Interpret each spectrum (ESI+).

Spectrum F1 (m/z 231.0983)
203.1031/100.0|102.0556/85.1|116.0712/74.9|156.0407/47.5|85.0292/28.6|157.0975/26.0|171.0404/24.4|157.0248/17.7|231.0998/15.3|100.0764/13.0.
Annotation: Ion C9H15N2O5+, likely [M+H]+ of C9H14N2O5; structure open. Retention 1.6 min.
Peak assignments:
- 85.0292 = C4H5O2+ (loss of C5H10N2O3)
- 100.0764 = C5H10NO+ (loss of C4H5NO4)
- 102.0556 = C4H8NO2+ (loss of C5H7NO3)
- 116.0712 = C5H10NO2+ (loss of C4H5NO3)
- 157.0248 = C5H5N2O4+ (loss of C4H10O)
- 157.0975 = C7H13N2O2+ (loss of C2H2O3)
- 171.0404 = C6H7N2O4+ (loss of C3H8O)
- 203.1031 = C8H15N2O4+ (loss of CO)
- 231.0998 = precursor

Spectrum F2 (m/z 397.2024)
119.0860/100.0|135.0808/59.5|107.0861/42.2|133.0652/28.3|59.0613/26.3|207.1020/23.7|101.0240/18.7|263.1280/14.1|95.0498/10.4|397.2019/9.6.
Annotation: Ion formula probably C24H29O5+. Retention 2.8 min.
Peak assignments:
- 95.0498 = C6H7O+
- 101.0240 = C4H5O3+
- 107.0861 = C8H11+
- 119.0860 = C9H11+
- 133.0652 = C9H9O+
- 135.0808 = C9H11O+
- 207.1020 = C12H15O3+ (loss of C12H14O2)
- 263.1280 = C15H19O4+ (loss of C9H10O)
- 397.2019 = precursor

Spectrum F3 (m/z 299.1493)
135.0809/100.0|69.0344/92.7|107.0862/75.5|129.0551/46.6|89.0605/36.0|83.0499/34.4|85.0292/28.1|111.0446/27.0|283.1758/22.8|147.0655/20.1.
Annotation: Ion C15H23O6+, likely [M+H]+ of C15H22O6; structure open. Retention 1.7 min.
Ranked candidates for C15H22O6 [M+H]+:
- 14% Cc1ccc(C2OCC(O)C(C(O)C(O)CO)O2)cc1C
- 11% Cc1ccc(C2OC(CO)C(O)C(C(O)CO)O2)cc1C
- 5% Cc1ccc(C2OCC(O)C(C(O)C(O)CO)O2)c(C)c1
- 70% something else
Peak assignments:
- 69.0344 = C4H5O+
- 83.0499 = C5H7O+
- 85.0292 = C4H5O2+
- 89.0605 = C4H9O2+
- 107.0862 = C8H11+ (loss of C7H12O6)
- 111.0446 = C6H7O2+ (loss of C9H16O4)
- 129.0551 = C6H9O3+ (loss of C9H14O3)
- 135.0809 = C9H11O+ (loss of C6H12O5)
- 147.0655 = C6H11O4+ (loss of C9H12O2)

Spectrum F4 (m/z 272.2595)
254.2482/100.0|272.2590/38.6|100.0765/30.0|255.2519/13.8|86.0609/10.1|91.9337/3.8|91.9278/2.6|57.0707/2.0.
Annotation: Ion C16H34NO2+, likely [M+H]+ of C16H33NO2; structure open. Retention 2.7 min.
Ranked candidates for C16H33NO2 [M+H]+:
- 11% CCCCCCCCCCCCN1CCOC(O)C1 (in silico)
- 89% something else
Peak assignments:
- 86.0609 = C4H8NO+ (loss of C12H26O)
- 100.0765 = C5H10NO+ (loss of C11H24O)
- 254.2482 = C16H32NO+ (loss of H2O)
- 272.2590 = precursor

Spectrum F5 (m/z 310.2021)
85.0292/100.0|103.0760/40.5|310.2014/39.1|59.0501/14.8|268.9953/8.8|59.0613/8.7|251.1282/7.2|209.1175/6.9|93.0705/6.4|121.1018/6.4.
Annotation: Lipid: CAR 10:3 (C17H27NO4, [M+H]+). Retention 1.7 min.
Peak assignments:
- 59.0501 = C3H7O+
- 85.0292 = C4H5O2+
- 93.0705 = C7H9+
- 103.0760 = C5H11O2+
- 121.1018 = C9H13+ (loss of C8H15NO4)
- 209.1175 = C12H17O3+ (loss of C5H11NO)
- 251.1282 = C14H19O4+ (loss of C3H9N)
- 310.2014 = precursor

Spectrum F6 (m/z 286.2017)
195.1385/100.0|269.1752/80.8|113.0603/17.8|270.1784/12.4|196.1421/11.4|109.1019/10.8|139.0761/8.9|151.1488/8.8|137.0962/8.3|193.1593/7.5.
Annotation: Composition C15H28NO4+; not identified further. Retention 2.3 min.
Peak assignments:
- 109.1019 = C8H13+ (loss of C7H15NO4)
- 113.0603 = C6H9O2+ (loss of C9H19NO2)
- 137.0962 = C9H13O+ (loss of C6H15NO3)
- 139.0761 = C8H11O2+ (loss of C7H17NO2)
- 151.1488 = C11H19+ (loss of C4H9NO4)
- 193.1593 = C13H21O+ (loss of C2H7NO3)
- 195.1385 = C12H19O2+ (loss of C3H9NO2)
- 269.1752 = C15H25O4+ (loss of NH3)

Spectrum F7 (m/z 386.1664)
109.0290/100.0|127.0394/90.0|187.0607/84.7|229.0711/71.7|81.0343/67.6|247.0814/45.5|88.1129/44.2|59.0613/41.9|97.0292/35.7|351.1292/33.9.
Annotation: Composition C14H28NO11+; not identified further. Retention 1.8 min.
Peak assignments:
- 81.0343 = C5H5O+
- 97.0292 = C5H5O2+
- 109.0290 = C6H5O2+
- 127.0394 = C6H7O3+
- 187.0607 = C8H11O5+ (loss of C6H17NO6)
- 351.1292 = C14H23O10+ (loss of H2O + NH3)

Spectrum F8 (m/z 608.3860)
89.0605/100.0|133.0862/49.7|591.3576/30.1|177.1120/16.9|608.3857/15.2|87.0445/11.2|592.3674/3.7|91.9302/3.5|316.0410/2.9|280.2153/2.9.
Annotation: Level 3: C26H54O14 | [M+NH4]+ | HO-PEG13-OH or isomer | OCCOCCOCCOCCOCCOCCOCCOCCOCCOCCOCCOCCOCCO. Retention 1.7 min.
Peak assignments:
- 87.0445 = C4H7O2+
- 89.0605 = C4H9O2+
- 133.0862 = C6H13O3+
- 177.1120 = C8H17O4+
- 608.3857 = precursor

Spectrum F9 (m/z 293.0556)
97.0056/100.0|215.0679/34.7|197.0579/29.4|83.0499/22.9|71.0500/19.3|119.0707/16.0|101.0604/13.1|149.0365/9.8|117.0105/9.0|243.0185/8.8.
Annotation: Ion C7H19O8P2+, likely [M+H]+ of C7H18O8P2; structure open. Class: Organic phosphonic acids and derivatives. Retention 1.8 min.
Ranked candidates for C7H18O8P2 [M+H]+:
- 46% CP(=O)(O)OCC(CO)(CO)COP(C)(=O)O
- 54% something else
Peak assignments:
- 71.0500 = C4H7O+
- 83.0499 = C5H7O+
- 97.0056 = CH6O3P+ (loss of C6H13O5P)
- 101.0604 = C5H9O2+ (loss of C2H10O6P2)
- 119.0707 = C5H11O3+ (loss of C2H8O5P2)
- 149.0365 = C5H10O3P+ (loss of C2H9O5P)
- 197.0579 = C6H14O5P+ (loss of CH5O3P)
- 243.0185 = C6H13O6P2+ (loss of CH6O2)

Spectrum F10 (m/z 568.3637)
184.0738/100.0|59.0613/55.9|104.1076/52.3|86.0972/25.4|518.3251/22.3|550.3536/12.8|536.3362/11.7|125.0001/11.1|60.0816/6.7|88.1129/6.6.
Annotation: Ion C27H55NO9P+, likely [M+H]+ of C27H54NO9P; structure open. Retention 1.9 min.
Ranked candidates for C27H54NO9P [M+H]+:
- 14% COC(=O)CCCCCCCCCCCCCCCCC(=O)OCC(O)COP(=O)([O-])OCC[N+](C)(C)C (in silico)
- 86% something else
Peak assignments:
- 60.0816 = C3H10N+
- 86.0972 = C5H12N+
- 88.1129 = C5H14N+
- 104.1076 = C5H14NO+
- 125.0001 = C2H6O4P+
- 184.0738 = C5H15NO4P+
- 518.3251 = C26H49NO7P+ (loss of CH6O2)
- 536.3362 = C26H51NO8P+ (loss of CH4O)
- 550.3536 = C27H53NO8P+ (loss of H2O)

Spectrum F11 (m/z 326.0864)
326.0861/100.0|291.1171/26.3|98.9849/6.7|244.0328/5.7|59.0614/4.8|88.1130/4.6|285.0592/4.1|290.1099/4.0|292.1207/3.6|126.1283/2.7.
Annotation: Level 3: C18H13ClFN3 | [M+H]+ | Midazolam or isomer | Cc1ncc2n1-c1ccc(Cl)cc1C(c1ccccc1F)=NC2. Retention 2.0 min.
Peak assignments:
- 244.0328 = C14H8ClFN+ (loss of C4H6N2)
- 285.0592 = C16H11ClFN2+ (loss of C2H3N)
- 290.1099 = C18H13FN3+ (loss of HCl)
- 291.1171 = C18H14FN3+•
- 326.0861 = precursor

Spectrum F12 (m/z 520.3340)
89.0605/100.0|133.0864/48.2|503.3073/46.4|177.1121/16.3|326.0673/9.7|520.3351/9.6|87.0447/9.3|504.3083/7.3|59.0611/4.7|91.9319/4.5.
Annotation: C22H46O12, [M+NH4]+: undecaethylene glycol or an isomer (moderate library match). OCCOCCOCCOCCOCCOCCOCCOCCOCCOCCOCCO. Retention 1.7 min.
Peak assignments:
- 87.0447 = C4H7O2+
- 89.0605 = C4H9O2+
- 133.0864 = C6H13O3+
- 177.1121 = C8H17O4+
- 503.3073 = C22H47O12+ (loss of NH3)
- 520.3351 = precursor

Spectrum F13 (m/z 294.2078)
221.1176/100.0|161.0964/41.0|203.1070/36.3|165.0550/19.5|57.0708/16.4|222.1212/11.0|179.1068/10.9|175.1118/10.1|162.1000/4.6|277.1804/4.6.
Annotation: Composition C17H28NO3+; not identified further. Retention 2.6 min.
Peak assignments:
- 57.0708 = C4H9+
- 161.0964 = C11H13O+ (loss of C6H15NO2)
- 165.0550 = C9H9O3+ (loss of C8H19N)
- 175.1118 = C12H15O+ (loss of C5H13NO2)
- 179.1068 = C11H15O2+ (loss of C6H13NO)
- 221.1176 = C13H17O3+ (loss of C4H11N)
- 277.1804 = C17H25O3+ (loss of NH3)

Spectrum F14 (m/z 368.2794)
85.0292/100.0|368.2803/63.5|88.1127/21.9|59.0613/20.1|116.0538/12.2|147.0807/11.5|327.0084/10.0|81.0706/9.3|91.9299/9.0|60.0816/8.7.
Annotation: Composition C21H38NO4+; not identified further. Class: Fatty Acyls. Retention 2.2 min.
Peak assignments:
- 60.0816 = C3H10N+
- 81.0706 = C6H9+
- 85.0292 = C4H5O2+
- 88.1127 = C5H14N+
- 147.0807 = C10H11O+
- 368.2803 = precursor

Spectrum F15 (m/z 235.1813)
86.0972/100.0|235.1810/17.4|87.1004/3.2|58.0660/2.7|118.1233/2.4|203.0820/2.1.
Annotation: Ion C14H23N2O+, likely [M+H]+ of C14H22N2O; structure open. Retention 1.8 min.
Peak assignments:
- 86.0972 = C5H12N+ (loss of C9H11NO)
- 235.1810 = precursor

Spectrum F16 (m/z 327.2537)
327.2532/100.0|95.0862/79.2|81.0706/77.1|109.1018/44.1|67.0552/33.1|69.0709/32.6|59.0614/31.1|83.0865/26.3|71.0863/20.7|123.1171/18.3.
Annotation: Ion C19H35O4+, likely [M+H]+ of C19H34O4; structure open. Retention 2.8 min.
Peak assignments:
- 67.0552 = C5H7+
- 69.0709 = C5H9+
- 71.0863 = C5H11+
- 81.0706 = C6H9+
- 83.0865 = C6H11+
- 95.0862 = C7H11+
- 109.1018 = C8H13+
- 123.1171 = C9H15+
- 327.2532 = precursor

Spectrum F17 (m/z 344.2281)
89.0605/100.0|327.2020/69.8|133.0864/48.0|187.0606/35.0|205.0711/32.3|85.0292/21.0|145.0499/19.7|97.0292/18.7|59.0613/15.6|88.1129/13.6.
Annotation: Best structure, with high confidence: heptaethylene glycol, OCCOCCOCCOCCOCCOCCOCCO (C14H30O8, [M+NH4]+). Retention 1.7 min.
Ranked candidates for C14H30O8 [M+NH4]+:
- 100% heptaethylene glycol, OCCOCCOCCOCCOCCOCCOCCO
- 0% something else
Peak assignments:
- 85.0292 = C4H5O2+
- 89.0605 = C4H9O2+ (*CCOCCO)
- 97.0292 = C5H5O2+
- 133.0864 = C6H13O3+ (*CCOCCOCCO)
- 145.0499 = C6H9O4+ (loss of C8H25NO4)
- 187.0606 = C8H11O5+ (loss of C6H23NO3)
- 327.2020 = C14H31O8+ (loss of NH3)

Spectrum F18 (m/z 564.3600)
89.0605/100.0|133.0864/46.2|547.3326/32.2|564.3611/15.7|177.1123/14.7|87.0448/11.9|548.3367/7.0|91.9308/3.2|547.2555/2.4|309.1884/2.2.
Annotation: Formula C24H50O13, ion [M+NH4]+. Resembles dodecaethylene glycol (OCCOCCOCCOCCOCCOCCOCCOCCOCCOCCOCCOCCO) but not peak for peak; possibly an isomer. Retention 1.7 min.
Peak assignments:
- 87.0448 = C4H7O2+
- 89.0605 = C4H9O2+
- 133.0864 = C6H13O3+
- 177.1123 = C8H17O4+
- 309.1884 = C21H25O2+
- 547.3326 = C24H51O13+ (loss of NH3)
- 564.3611 = precursor

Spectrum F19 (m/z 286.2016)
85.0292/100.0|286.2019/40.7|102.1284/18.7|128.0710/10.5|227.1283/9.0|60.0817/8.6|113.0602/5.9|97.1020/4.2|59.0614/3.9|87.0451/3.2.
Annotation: Fragments are those of a acylcarnitine. Mass fits CAR 8:1, C15H27NO4, as [M+H]+. Retention 1.7 min.
Peak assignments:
- 60.0817 = C3H10N+
- 85.0292 = C4H5O2+
- 97.1020 = C7H13+ (loss of C8H15NO4)
- 102.1284 = C6H16N+ (loss of C9H12O4)
- 113.0602 = C6H9O2+ (loss of C9H19NO2)
- 128.0710 = C6H10NO2+ (loss of C9H18O2)
- 227.1283 = C12H19O4+ (loss of C3H9N)
- 286.2019 = precursor

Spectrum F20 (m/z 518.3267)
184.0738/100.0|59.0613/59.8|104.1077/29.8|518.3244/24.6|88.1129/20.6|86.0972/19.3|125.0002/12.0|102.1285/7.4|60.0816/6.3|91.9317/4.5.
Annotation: LPC 18:3, C26H48NO7P, [M+H]+; lysophosphatidylcholine by its class-specific fragments. Retention 2.6 min.
Peak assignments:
- 60.0816 = C3H10N+
- 86.0972 = C5H12N+
- 88.1129 = C5H14N+
- 102.1285 = C6H16N+
- 104.1077 = C5H14NO+
- 125.0002 = C2H6O4P+
- 184.0738 = C5H15NO4P+
- 518.3244 = precursor

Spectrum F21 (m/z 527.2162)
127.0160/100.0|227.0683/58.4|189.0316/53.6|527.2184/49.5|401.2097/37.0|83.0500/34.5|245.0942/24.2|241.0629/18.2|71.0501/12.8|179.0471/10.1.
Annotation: Ion C22H41O10P2+, likely [M+H]+ of C22H40O10P2; structure open. Retention 2.1 min.
Ranked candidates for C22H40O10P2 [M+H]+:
- 13% COP(=O)(OC)OCC(CO)(CO)COP(=O)(OC)Oc1ccc(C(C)(C)C)cc1C(C)(C)C (in silico)
- 4% COP(=O)(OC)OCC(CO)(CO)COP(=O)(OC)Oc1c(C(C)(C)C)cccc1C(C)(C)C (in silico)
- 83% something else
Peak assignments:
- 71.0501 = C4H7O+
- 83.0500 = C5H7O+
- 127.0160 = C2H8O4P+
- 179.0471 = C6H12O4P+
- 189.0316 = C7H10O4P+
- 227.0683 = C7H16O6P+
- 241.0629 = C11H14O4P+
- 245.0942 = C11H18O4P+
- 401.2097 = C20H34O6P+ (loss of C2H7O4P)
- 527.2184 = precursor

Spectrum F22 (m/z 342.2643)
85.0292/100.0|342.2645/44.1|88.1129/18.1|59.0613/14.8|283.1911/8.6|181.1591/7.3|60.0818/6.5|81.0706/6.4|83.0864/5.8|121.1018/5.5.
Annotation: Lipid: CAR 12:1 (C19H35NO4, [M+H]+). Retention 2.1 min.
Peak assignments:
- 60.0818 = C3H10N+
- 81.0706 = C6H9+
- 83.0864 = C6H11+
- 85.0292 = C4H5O2+
- 88.1129 = C5H14N+
- 121.1018 = C9H13+
- 181.1591 = C12H21O+ (loss of C7H15NO3)
- 283.1911 = C16H27O4+ (loss of C3H9N)
- 342.2645 = precursor

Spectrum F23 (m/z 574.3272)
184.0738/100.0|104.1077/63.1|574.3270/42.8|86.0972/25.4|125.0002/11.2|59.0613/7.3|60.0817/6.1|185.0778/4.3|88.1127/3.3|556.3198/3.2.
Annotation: Composition C26H54ClNO8P+; not identified further. Class: Glycerophospholipids. Retention 2.1 min.
Ranked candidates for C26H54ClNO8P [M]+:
- 14% CCCCCCCCC(O)C(Cl)CCCCCCCC(=O)OC(CO)CO[P+]([O-])(O)OCC[N+](C)(C)C
- 86% something else
Peak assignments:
- 60.0817 = C3H10N+
- 86.0972 = C5H12N+
- 104.1077 = C5H14NO+
- 574.3270 = precursor

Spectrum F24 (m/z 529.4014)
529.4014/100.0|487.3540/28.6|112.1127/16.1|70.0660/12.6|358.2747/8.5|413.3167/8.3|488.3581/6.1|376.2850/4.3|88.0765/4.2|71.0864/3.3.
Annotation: Formula C32H53N2O4, ion [M]+. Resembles Rocuronium (C=CC[N+]1(C2CC3C4CCC5CC(O)C(N6CCOCC6)CC5(C)C4CCC3(C)C2OC(C)=O)CCCC1) but not peak for peak; possibly an isomer. Retention 1.8 min.
Peak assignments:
- 70.0660 = C4H8N+
- 88.0765 = C4H10NO+
- 112.1127 = C7H14N+
- 358.2747 = C23H36NO2+ (loss of C9H17NO2)
- 376.2850 = C23H38NO3+ (loss of C9H15NO)
- 413.3167 = C26H41N2O2+ (loss of C6H12O2)
- 487.3540 = C29H47N2O4+ (loss of C3H6)
- 529.4014 = precursor

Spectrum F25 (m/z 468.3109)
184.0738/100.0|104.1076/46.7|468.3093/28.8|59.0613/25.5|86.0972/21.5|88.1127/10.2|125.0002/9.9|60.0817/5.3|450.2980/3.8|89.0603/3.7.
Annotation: Level 3: LPC 14:0 | C22H46NO7P | [M+H]+. Retention 2.7 min.
Peak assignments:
- 60.0817 = C3H10N+
- 86.0972 = C5H12N+
- 88.1127 = C5H14N+
- 104.1076 = C5H14NO+
- 125.0002 = C2H6O4P+
- 184.0738 = C5H15NO4P+
- 468.3093 = precursor

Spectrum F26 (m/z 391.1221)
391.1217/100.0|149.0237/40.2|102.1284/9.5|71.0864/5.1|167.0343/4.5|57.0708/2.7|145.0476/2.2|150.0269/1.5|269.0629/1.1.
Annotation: Ion C14H24NaO11+, likely [M+Na]+ of C14H24O11; structure open. Another ion of the same compound would help confirm this. Retention 1.6 min.
Peak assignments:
- 57.0708 = C4H9+
- 71.0864 = C5H11+
- 145.0476 = C4H10NaO4+
- 149.0237 = C8H5O3+
- 167.0343 = C8H7O4+
- 391.1217 = precursor

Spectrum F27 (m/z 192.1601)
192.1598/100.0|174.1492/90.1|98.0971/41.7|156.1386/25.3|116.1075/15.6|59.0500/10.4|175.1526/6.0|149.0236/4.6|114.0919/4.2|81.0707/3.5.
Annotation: Putatively Triisopropanolamine (C9H21NO3, [M+H]+): CC(O)CN(CC(C)O)CC(C)O. Retention 1.8 min.
Peak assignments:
- 59.0500 = C3H7O+ (loss of C6H15NO2)
- 81.0707 = C6H9+ (loss of C3H13NO3)
- 98.0971 = C6H12N+ (loss of C3H10O3)
- 114.0919 = C6H12NO+ (loss of C3H10O2)
- 116.1075 = C6H14NO+ (loss of C3H8O2)
- 156.1386 = C9H18NO+ (loss of 2 H2O)
- 174.1492 = C9H20NO2+ (loss of H2O)
- 192.1598 = precursor

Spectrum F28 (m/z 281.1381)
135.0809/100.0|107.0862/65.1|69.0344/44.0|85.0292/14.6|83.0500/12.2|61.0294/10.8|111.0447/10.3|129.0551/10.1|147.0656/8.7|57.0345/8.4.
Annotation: Composition C15H21O5+; not identified further. Retention 2.1 min.
Ranked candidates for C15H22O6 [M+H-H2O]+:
- 27% Cc1ccc(C2OC(CO)C(O)C(C(O)CO)O2)cc1C
- 9% Cc1ccc(C2OCC(O)C(C(O)C(O)CO)O2)cc1C
- 7% Cc1ccc(C2OCC(O)C(C(O)C(O)CO)O2)c(C)c1
- 57% something else
Peak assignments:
- 57.0345 = C3H5O+
- 61.0294 = C2H5O2+
- 69.0344 = C4H5O+
- 83.0500 = C5H7O+ (loss of C10H14O4)
- 85.0292 = C4H5O2+ (loss of C11H16O3)
- 107.0862 = C8H11+ (loss of C7H10O5)
- 111.0447 = C6H7O2+ (loss of C9H14O3)
- 129.0551 = C6H9O3+ (loss of C9H12O2)
- 135.0809 = C9H11O+ (loss of C6H10O4)
- 147.0656 = C6H11O4+ (loss of C9H10O)

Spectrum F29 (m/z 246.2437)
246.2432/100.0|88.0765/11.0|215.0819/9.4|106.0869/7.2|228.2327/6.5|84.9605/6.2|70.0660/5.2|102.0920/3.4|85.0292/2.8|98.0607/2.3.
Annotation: Composition C14H32NO2+; not identified further. Retention 1.9 min.
Peak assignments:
- 228.2327 = C14H30NO+ (loss of H2O)
- 246.2432 = precursor

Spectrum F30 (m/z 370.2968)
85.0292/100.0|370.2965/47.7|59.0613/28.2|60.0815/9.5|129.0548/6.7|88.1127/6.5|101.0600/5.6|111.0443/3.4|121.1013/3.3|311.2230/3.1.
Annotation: CAR 14:1, C21H39NO4, [M+H]+; acylcarnitine by its class-specific fragments. Retention 2.5 min.
Peak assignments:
- 60.0815 = C3H10N+
- 85.0292 = C4H5O2+
- 88.1127 = C5H14N+
- 101.0600 = C5H9O2+
- 129.0548 = C6H9O3+
- 370.2965 = precursor

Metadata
Organism: Homo sapiens
MS platform: Q-Exactive
Preparation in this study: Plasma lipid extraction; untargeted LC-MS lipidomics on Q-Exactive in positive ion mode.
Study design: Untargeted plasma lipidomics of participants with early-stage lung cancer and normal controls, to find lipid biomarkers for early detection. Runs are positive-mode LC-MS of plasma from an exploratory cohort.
Material: plasma
Clinical group: early-stage lung cancer
Method: positive mode LC-MS, Q-Exactive
Title: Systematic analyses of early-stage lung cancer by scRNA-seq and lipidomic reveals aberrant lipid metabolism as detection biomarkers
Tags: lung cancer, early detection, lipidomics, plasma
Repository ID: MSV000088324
